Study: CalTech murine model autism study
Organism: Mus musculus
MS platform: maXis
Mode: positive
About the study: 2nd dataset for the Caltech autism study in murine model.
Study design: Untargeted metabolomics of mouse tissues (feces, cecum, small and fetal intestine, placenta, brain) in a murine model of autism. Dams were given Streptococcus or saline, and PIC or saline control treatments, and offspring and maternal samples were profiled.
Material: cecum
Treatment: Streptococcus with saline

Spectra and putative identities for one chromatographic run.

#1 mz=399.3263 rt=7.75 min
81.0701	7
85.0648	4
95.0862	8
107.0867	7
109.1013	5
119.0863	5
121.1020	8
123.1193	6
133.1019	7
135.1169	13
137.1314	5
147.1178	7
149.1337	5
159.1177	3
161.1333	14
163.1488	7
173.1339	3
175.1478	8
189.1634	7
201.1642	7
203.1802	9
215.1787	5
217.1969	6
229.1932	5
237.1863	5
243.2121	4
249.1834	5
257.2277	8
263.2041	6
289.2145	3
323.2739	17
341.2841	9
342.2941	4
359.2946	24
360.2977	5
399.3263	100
Ion formula C27H43O2+; adduct and structure open. Confidence 0.99.
Peak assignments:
  81.0701: C6H9+
  85.0648: C5H9O+
  95.0862: C7H11+
  109.1013: C8H13+
  119.0863: C9H11+
  121.1020: C9H13+
  133.1019: C10H13+
  135.1169: C10H15+
  147.1178: C11H15+
  159.1177: C12H15+
  161.1333: C12H17+
  163.1488: C12H19+
  175.1478: C13H19+
  189.1634: C14H21+
  201.1642: C15H21+
  203.1802: C15H23+
  215.1787: C16H23+
  243.2121: C18H27+
  257.2277: C19H29+
  323.2739: C24H35+
  341.2841: C24H37O+
  359.2946: C24H39O2+
  399.3263: precursor

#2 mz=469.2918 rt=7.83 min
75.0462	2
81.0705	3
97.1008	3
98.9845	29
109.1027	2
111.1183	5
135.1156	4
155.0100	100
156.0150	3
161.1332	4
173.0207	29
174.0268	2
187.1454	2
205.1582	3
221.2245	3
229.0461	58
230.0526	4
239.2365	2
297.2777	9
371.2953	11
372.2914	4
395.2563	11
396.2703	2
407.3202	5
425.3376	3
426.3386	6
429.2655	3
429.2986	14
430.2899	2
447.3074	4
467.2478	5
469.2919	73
Lipid LPG O-16:1 (C22H45O8P, [M+H]+); chains and positions are not fixed. Confidence 0.91.
Peak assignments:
  98.9845: H4O4P+
  155.0100: C3H8O5P+
  173.0207: C3H10O6P+
  297.2777: C19H37O2+
  395.2563: C19H40O6P+
  469.2919: precursor

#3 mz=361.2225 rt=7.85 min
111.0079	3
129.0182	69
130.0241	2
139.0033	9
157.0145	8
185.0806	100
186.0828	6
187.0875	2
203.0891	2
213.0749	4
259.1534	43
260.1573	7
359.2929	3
Tributyl citrate, C18H32O7, [M+H]+, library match (level 2). SMILES CCCCOC(=O)CC(O)(CC(=O)OCCCC)C(=O)OCCCC. Class: Organic acids and derivatives > Carboxylic acids and derivatives.
Peak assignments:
  111.0079: C5H3O3+
  129.0182: C5H5O4+
  185.0806: C9H13O4+
  259.1534: C13H23O5+

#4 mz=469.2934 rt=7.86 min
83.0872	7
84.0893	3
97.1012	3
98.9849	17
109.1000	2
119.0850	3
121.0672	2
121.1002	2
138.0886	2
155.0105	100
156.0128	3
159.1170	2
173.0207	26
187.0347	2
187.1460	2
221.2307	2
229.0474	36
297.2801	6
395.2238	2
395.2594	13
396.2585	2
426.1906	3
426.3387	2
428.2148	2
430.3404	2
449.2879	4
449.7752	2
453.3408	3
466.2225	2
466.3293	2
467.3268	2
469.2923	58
Lipid LPG O-16:1 (C22H45O8P, [M+H]+); chains and positions are not fixed. Confidence 0.91.
Peak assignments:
  98.9849: H4O4P+
  155.0105: C3H8O5P+
  173.0207: C3H10O6P+
  229.0474: C6H14O7P+
  297.2801: C19H37O2+
  469.2923: precursor

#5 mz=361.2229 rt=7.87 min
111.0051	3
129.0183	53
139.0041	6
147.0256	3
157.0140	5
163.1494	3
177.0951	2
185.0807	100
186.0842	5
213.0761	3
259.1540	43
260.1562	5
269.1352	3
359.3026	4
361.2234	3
Level 2: Tributyl citrate | C18H32O7 | [M+H]+ | CCCCOC(=O)CC(O)(CC(=O)OCCCC)C(=O)OCCCC.
Peak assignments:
  129.0183: C5H5O4+
  157.0140: C6H5O5+
  185.0807: C9H13O4+
  259.1540: C13H23O5+
  361.2234: precursor

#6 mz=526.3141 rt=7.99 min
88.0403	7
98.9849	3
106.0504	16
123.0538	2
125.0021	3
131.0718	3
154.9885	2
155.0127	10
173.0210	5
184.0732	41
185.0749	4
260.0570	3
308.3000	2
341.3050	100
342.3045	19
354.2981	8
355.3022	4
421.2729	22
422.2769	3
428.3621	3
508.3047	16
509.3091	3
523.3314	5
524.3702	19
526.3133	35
Lipid LPS 18:0 (C24H48NO9P, [M+H]+); chains and positions are not fixed. Confidence 0.94.
Peak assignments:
  88.0403: C3H6NO2+
  106.0504: C3H8NO3+
  173.0210: C3H10O6P+
  184.0732: C5H15NO4P+
  341.3050: C21H41O3+
  421.2729: C21H42O6P+
  508.3047: C24H47NO8P+
  526.3133: precursor

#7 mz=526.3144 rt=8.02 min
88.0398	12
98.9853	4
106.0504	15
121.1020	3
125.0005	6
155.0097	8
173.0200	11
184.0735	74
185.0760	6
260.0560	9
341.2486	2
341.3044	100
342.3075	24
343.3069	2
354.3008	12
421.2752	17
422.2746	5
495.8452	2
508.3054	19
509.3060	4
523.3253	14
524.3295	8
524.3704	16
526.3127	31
Lipid LPS 18:0 (C24H48NO9P, [M+H]+); chains and positions are not fixed. Confidence 0.91.
Peak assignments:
  88.0398: C3H6NO2+
  106.0504: C3H8NO3+
  125.0005: C2H6O4P+
  155.0097: C3H8O5P+
  184.0735: C5H15NO4P+
  341.3044: C21H41O3+
  354.3008: C21H40NO3+
  508.3054: C24H47NO8P+
  526.3127: precursor

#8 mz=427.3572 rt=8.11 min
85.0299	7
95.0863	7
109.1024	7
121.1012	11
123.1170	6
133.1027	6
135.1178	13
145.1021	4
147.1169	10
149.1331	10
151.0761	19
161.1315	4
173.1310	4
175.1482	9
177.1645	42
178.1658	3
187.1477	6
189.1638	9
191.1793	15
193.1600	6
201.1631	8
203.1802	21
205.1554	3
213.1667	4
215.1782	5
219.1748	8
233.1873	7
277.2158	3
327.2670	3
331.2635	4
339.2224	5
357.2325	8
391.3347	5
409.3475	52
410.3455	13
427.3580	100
Ion formula C29H47O2+; adduct and structure open. Confidence 1.00.
Peak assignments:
  95.0863: C7H11+
  121.1012: C9H13+
  123.1170: C9H15+
  135.1178: C10H15+
  145.1021: C11H13+
  147.1169: C11H15+
  149.1331: C11H17+
  151.0761: C9H11O2+
  175.1482: C13H19+
  177.1645: C13H21+
  187.1477: C14H19+
  189.1638: C14H21+
  191.1793: C14H23+
  201.1631: C15H21+
  203.1802: C15H23+
  219.1748: C15H23O+
  277.2158: C18H29O2+
  327.2670: C23H35O+
  331.2635: C22H35O2+
  391.3347: C29H43+
  409.3475: C29H45O+
  427.3580: precursor

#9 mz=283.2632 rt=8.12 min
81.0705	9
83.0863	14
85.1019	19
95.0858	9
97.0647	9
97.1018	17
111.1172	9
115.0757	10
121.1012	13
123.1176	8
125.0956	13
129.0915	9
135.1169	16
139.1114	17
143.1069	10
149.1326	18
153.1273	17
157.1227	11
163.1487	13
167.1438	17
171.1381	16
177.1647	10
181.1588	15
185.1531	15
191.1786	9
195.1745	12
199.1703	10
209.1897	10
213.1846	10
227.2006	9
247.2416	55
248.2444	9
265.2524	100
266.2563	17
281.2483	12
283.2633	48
Ion formula C18H35O2+; adduct and structure open. Confidence 1.00.
Peak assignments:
  81.0705: C6H9+
  83.0863: C6H11+
  85.1019: C6H13+
  95.0858: C7H11+
  97.0647: C6H9O+
  97.1018: C7H13+
  111.1172: C8H15+
  115.0757: C6H11O2+
  121.1012: C9H13+
  123.1176: C9H15+
  125.0956: C8H13O+
  129.0915: C7H13O2+
  135.1169: C10H15+
  139.1114: C9H15O+
  143.1069: C8H15O2+
  149.1326: C11H17+
  153.1273: C10H17O+
  157.1227: C9H17O2+
  167.1438: C11H19O+
  171.1381: C10H19O2+
  181.1588: C12H21O+
  185.1531: C11H21O2+
  195.1745: C13H23O+
  199.1703: C12H23O2+
  209.1897: C14H25O+
  213.1846: C13H25O2+
  227.2006: C14H27O2+
  247.2416: C18H31+
  265.2524: C18H33O+
  283.2633: precursor

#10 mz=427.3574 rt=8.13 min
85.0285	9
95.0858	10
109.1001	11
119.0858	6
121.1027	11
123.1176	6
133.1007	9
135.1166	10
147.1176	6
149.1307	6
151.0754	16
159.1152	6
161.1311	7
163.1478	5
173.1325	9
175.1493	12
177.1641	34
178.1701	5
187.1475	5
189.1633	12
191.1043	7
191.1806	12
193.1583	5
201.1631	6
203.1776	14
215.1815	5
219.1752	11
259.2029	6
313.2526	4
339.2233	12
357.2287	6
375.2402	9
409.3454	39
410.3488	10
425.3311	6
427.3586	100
Ion formula C29H47O2+; adduct and structure open. Confidence 1.00.
Peak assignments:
  85.0285: C4H5O2+
  95.0858: C7H11+
  119.0858: C9H11+
  123.1176: C9H15+
  133.1007: C10H13+
  135.1166: C10H15+
  147.1176: C11H15+
  151.0754: C9H11O2+
  163.1478: C12H19+
  173.1325: C13H17+
  177.1641: C13H21+
  187.1475: C14H19+
  189.1633: C14H21+
  193.1583: C13H21O+
  201.1631: C15H21+
  219.1752: C15H23O+
  313.2526: C22H33O+
  409.3454: C29H45O+
  427.3586: precursor

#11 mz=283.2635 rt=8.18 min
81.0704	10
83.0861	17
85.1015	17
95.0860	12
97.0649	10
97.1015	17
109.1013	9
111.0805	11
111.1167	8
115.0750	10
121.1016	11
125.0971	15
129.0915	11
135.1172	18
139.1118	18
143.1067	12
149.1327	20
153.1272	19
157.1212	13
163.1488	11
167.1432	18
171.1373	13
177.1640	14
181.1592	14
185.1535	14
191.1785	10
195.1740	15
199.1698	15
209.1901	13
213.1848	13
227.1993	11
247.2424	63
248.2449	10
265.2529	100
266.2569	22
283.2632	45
Ion formula C18H35O2+; adduct and structure open. Confidence 1.00.
Peak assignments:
  81.0704: C6H9+
  83.0861: C6H11+
  85.1015: C6H13+
  95.0860: C7H11+
  97.0649: C6H9O+
  97.1015: C7H13+
  109.1013: C8H13+
  111.0805: C7H11O+
  111.1167: C8H15+
  115.0750: C6H11O2+
  121.1016: C9H13+
  125.0971: C8H13O+
  129.0915: C7H13O2+
  135.1172: C10H15+
  139.1118: C9H15O+
  143.1067: C8H15O2+
  149.1327: C11H17+
  153.1272: C10H17O+
  167.1432: C11H19O+
  171.1373: C10H19O2+
  181.1592: C12H21O+
  185.1535: C11H21O2+
  195.1740: C13H23O+
  199.1698: C12H23O2+
  209.1901: C14H25O+
  213.1848: C13H25O2+
  247.2424: C18H31+
  265.2529: C18H33O+
  283.2632: precursor

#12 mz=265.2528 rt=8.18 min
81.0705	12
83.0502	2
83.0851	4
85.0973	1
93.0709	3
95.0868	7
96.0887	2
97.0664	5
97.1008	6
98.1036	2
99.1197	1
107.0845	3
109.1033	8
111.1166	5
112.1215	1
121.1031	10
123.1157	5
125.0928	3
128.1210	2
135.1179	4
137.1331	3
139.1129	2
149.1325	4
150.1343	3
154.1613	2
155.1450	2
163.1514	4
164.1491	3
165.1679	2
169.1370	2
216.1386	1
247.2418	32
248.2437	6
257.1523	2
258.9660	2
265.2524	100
Ion formula C18H33O+; adduct and structure open. Confidence 1.00.
Peak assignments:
  81.0705: C6H9+
  83.0502: C5H7O+
  83.0851: C6H11+
  93.0709: C7H9+
  97.1008: C7H13+
  111.1166: C8H15+
  135.1179: C10H15+
  137.1331: C10H17+
  149.1325: C11H17+
  247.2418: C18H31+
  265.2524: precursor

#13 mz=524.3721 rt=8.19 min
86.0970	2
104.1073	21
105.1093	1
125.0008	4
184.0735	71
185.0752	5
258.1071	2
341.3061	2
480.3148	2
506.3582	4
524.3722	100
Level 3: LPC 18:0 | C26H54NO7P | [M+H]+.
Peak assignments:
  104.1073: C5H14NO+
  125.0008: C2H6O4P+
  184.0735: C5H15NO4P+
  524.3722: precursor

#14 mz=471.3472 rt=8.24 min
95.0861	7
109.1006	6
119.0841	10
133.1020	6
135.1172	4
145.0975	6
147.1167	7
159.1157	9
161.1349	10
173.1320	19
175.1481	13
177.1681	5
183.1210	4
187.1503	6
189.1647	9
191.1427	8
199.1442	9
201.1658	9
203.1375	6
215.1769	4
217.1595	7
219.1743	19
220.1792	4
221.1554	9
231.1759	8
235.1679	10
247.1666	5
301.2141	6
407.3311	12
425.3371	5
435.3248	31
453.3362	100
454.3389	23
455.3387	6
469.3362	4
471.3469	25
Ion formula C30H47O4+; adduct and structure open. Confidence 1.00.
Peak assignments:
  95.0861: C7H11+
  109.1006: C8H13+
  133.1020: C10H13+
  135.1172: C10H15+
  147.1167: C11H15+
  173.1320: C13H17+
  175.1481: C13H19+
  189.1647: C14H21+
  191.1427: C13H19O+
  217.1595: C15H21O+
  219.1743: C15H23O+
  407.3311: C29H43O+
  435.3248: C30H43O2+
  453.3362: C30H45O3+
  471.3469: precursor

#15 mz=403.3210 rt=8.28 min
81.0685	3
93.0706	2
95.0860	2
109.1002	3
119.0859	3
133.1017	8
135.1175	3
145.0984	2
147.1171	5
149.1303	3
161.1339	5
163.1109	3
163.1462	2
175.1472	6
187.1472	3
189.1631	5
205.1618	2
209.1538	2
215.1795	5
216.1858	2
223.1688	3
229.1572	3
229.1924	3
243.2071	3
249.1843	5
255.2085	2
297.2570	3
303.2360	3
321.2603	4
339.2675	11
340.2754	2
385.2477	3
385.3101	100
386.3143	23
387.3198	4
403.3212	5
Ion formula C26H43O3+; adduct and structure open. Confidence 1.00.
Peak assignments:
  133.1017: C10H13+
  147.1171: C11H15+
  189.1631: C14H21+
  215.1795: C16H23+
  249.1843: C16H25O2+
  339.2675: C24H35O+
  385.3101: C26H41O2+
  403.3212: precursor

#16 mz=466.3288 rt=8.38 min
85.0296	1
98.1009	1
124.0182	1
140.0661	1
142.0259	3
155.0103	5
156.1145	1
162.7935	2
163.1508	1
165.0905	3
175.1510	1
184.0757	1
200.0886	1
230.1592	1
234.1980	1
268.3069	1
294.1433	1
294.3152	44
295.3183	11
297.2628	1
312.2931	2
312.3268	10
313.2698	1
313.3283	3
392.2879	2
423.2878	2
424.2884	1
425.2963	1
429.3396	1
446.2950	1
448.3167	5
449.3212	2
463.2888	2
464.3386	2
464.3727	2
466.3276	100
Likely formula C23H48NO6P ([M+H]+, ion C23H49NO6P+). Class: Glycerophospholipids. Confidence 0.93.
Structure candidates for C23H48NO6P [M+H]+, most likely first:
  CCCCCCCCC=CCCCCCCCCNCCOP(=O)(O)OCC(O)CO (in silico) 0.09
  none of these 0.91
Peak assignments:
  142.0259: C2H9NO4P+
  155.0103: C3H8O5P+
  165.0905: C10H13O2+
  294.3152: C20H40N+
  312.3268: C20H42NO+
  423.2878: C21H44O6P+
  466.3276: precursor

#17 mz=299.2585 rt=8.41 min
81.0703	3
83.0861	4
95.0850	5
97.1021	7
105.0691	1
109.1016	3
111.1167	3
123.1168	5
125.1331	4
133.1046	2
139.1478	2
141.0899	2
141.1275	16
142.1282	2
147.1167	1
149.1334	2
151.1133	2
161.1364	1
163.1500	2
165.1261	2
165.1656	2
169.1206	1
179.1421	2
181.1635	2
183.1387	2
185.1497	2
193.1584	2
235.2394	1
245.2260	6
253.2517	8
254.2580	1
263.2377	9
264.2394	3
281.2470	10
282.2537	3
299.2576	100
Ion formula C18H35O3+; adduct and structure open. Confidence 1.00.
Peak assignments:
  81.0703: C6H9+
  83.0861: C6H11+
  95.0850: C7H11+
  97.1021: C7H13+
  105.0691: C8H9+
  109.1016: C8H13+
  111.1167: C8H15+
  123.1168: C9H15+
  125.1331: C9H17+
  139.1478: C10H19+
  141.1275: C9H17O+
  147.1167: C11H15+
  149.1334: C11H17+
  183.1387: C11H19O2+
  245.2260: C18H29+
  253.2517: C17H33O+
  263.2377: C18H31O+
  281.2470: C18H33O2+
  299.2576: precursor

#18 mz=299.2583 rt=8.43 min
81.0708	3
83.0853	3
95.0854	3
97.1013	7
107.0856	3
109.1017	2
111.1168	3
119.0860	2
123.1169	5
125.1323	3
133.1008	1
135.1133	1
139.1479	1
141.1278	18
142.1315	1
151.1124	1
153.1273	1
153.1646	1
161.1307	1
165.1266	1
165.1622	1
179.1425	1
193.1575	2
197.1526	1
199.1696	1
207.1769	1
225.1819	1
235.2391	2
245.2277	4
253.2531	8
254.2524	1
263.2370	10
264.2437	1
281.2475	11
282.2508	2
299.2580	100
Ion formula C18H35O3+; adduct and structure open. Confidence 1.00.
Peak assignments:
  81.0708: C6H9+
  83.0853: C6H11+
  95.0854: C7H11+
  97.1013: C7H13+
  107.0856: C8H11+
  109.1017: C8H13+
  111.1168: C8H15+
  119.0860: C9H11+
  123.1169: C9H15+
  125.1323: C9H17+
  133.1008: C10H13+
  139.1479: C10H19+
  141.1278: C9H17O+
  151.1124: C10H15O+
  153.1273: C10H17O+
  153.1646: C11H21+
  199.1696: C12H23O2+
  245.2277: C18H29+
  253.2531: C17H33O+
  263.2370: C18H31O+
  281.2475: C18H33O2+
  299.2580: precursor
